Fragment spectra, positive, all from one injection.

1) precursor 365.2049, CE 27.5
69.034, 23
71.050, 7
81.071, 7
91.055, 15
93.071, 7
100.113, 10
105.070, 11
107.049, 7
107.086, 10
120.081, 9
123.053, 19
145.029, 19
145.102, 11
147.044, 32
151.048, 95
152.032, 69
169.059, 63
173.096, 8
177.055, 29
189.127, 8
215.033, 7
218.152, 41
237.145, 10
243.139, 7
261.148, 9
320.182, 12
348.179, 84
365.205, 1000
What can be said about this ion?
C17H30N2NaO5+; most likely C17H30N2O5 as [M+Na]+. No structure assigned. Likely class: Carboxylic acids and derivatives.
Peak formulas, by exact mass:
69.034 = C4H5O+
71.050 = C4H7O+
81.071 = C6H9+
91.055 = C7H7+
93.071 = C7H9+
100.113 = C6H14N+
105.070 = C8H9+
107.049 = C7H7O+
107.086 = C8H11+
120.081 = C8H10N+
123.053 = C4H8N2NaO+
145.029 = C9H5O2+
145.102 = C11H13+
147.044 = C9H7O2+
151.048 = C5H8N2NaO2+
152.032 = C5H7NNaO3+
169.059 = C5H10N2NaO3+
173.096 = C12H13O+
177.055 = C10H9O3+
189.127 = C13H17O+
218.152 = C12H21NNaO+
237.145 = C9H21N2O5+
243.139 = C16H19O2+
261.148 = C16H21O3+
348.179 = C17H27NNaO5+ (loss of NH3)
365.205 = C17H30N2NaO5+ precursor

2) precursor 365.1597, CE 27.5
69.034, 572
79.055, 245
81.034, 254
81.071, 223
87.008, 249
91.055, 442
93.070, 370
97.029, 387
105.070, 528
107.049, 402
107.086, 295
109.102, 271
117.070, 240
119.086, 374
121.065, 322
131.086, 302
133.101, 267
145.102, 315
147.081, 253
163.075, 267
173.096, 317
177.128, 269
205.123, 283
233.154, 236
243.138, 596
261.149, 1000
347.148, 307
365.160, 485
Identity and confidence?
The ion is C19H25O7+.
Peak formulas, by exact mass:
69.034 = C4H5O+
79.055 = C6H7+
81.034 = C5H5O+
81.071 = C6H9+
87.008 = C3H3O3+
91.055 = C7H7+
93.070 = C7H9+
97.029 = C5H5O2+
105.070 = C8H9+
107.049 = C7H7O+
107.086 = C8H11+
109.102 = C8H13+
117.070 = C9H9+
119.086 = C9H11+
121.065 = C8H9O+
131.086 = C10H11+
133.101 = C10H13+
145.102 = C11H13+
147.081 = C10H11O+
163.075 = C10H11O2+
173.096 = C12H13O+
177.128 = C12H17O+
205.123 = C13H17O2+
233.154 = C15H21O2+
243.138 = C16H19O2+
261.149 = C16H21O3+
365.160 = C19H25O7+ precursor

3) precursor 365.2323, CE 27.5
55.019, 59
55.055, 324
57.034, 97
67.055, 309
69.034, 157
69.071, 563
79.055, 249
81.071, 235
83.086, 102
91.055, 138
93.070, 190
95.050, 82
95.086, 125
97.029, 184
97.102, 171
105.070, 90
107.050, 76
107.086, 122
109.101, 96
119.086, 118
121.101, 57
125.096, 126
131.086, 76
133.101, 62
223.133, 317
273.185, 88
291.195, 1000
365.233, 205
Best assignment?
The ion is C21H33O5+.
Peak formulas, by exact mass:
55.019 = C3H3O+
55.055 = C4H7+
57.034 = C3H5O+
67.055 = C5H7+
69.034 = C4H5O+
69.071 = C5H9+
79.055 = C6H7+
81.071 = C6H9+
83.086 = C6H11+
91.055 = C7H7+
93.070 = C7H9+
95.050 = C6H7O+
95.086 = C7H11+
97.029 = C5H5O2+
97.102 = C7H13+
105.070 = C8H9+
107.050 = C7H7O+
107.086 = C8H11+
109.101 = C8H13+
119.086 = C9H11+
121.101 = C9H13+
125.096 = C8H13O+
131.086 = C10H11+
133.101 = C10H13+
223.133 = C13H19O3+
273.185 = C18H25O2+ (loss of C3H8O3)
291.195 = C18H27O3+ (loss of C3H6O2)
365.233 = C21H33O5+ precursor

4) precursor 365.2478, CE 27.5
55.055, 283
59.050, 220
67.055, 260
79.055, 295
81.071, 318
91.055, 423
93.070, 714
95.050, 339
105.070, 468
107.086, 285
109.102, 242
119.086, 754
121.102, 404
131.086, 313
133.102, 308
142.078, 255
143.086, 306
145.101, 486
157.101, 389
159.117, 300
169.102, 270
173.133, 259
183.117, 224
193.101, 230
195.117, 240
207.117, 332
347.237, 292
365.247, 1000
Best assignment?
The ion is C25H33O2+.
Peak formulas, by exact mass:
55.055 = C4H7+
59.050 = C3H7O+
67.055 = C5H7+
79.055 = C6H7+
81.071 = C6H9+
91.055 = C7H7+
93.070 = C7H9+
95.050 = C6H7O+
105.070 = C8H9+
107.086 = C8H11+
109.102 = C8H13+
119.086 = C9H11+
121.102 = C9H13+
131.086 = C10H11+
133.102 = C10H13+
142.078 = C11H10+•
143.086 = C11H11+
145.101 = C11H13+
157.101 = C12H13+
159.117 = C12H15+
169.102 = C13H13+
173.133 = C13H17+
183.117 = C14H15+
193.101 = C15H13+
195.117 = C15H15+
207.117 = C16H15+
347.237 = C25H31O+ (loss of H2O)
365.247 = C25H33O2+ precursor

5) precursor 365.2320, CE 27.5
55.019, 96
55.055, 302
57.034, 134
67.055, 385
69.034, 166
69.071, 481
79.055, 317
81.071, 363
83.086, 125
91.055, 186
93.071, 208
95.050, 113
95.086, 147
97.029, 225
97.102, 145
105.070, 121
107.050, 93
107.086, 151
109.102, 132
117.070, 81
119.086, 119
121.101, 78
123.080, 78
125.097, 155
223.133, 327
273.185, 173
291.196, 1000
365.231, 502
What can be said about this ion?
The ion is C21H33O5+.
Peak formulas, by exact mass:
55.019 = C3H3O+
55.055 = C4H7+
57.034 = C3H5O+
67.055 = C5H7+
69.034 = C4H5O+
69.071 = C5H9+
79.055 = C6H7+
81.071 = C6H9+
83.086 = C6H11+
91.055 = C7H7+
93.071 = C7H9+
95.050 = C6H7O+
95.086 = C7H11+
97.029 = C5H5O2+
97.102 = C7H13+
105.070 = C8H9+
107.050 = C7H7O+
107.086 = C8H11+
109.102 = C8H13+
117.070 = C9H9+
119.086 = C9H11+
121.101 = C9H13+
123.080 = C8H11O+
125.097 = C8H13O+
223.133 = C13H19O3+
273.185 = C18H25O2+ (loss of C3H8O3)
291.196 = C18H27O3+ (loss of C3H6O2)
365.231 = C21H33O5+ precursor

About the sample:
Organism listed for the study: Persicaria chinensis
Instrument: Q Exactive
Project: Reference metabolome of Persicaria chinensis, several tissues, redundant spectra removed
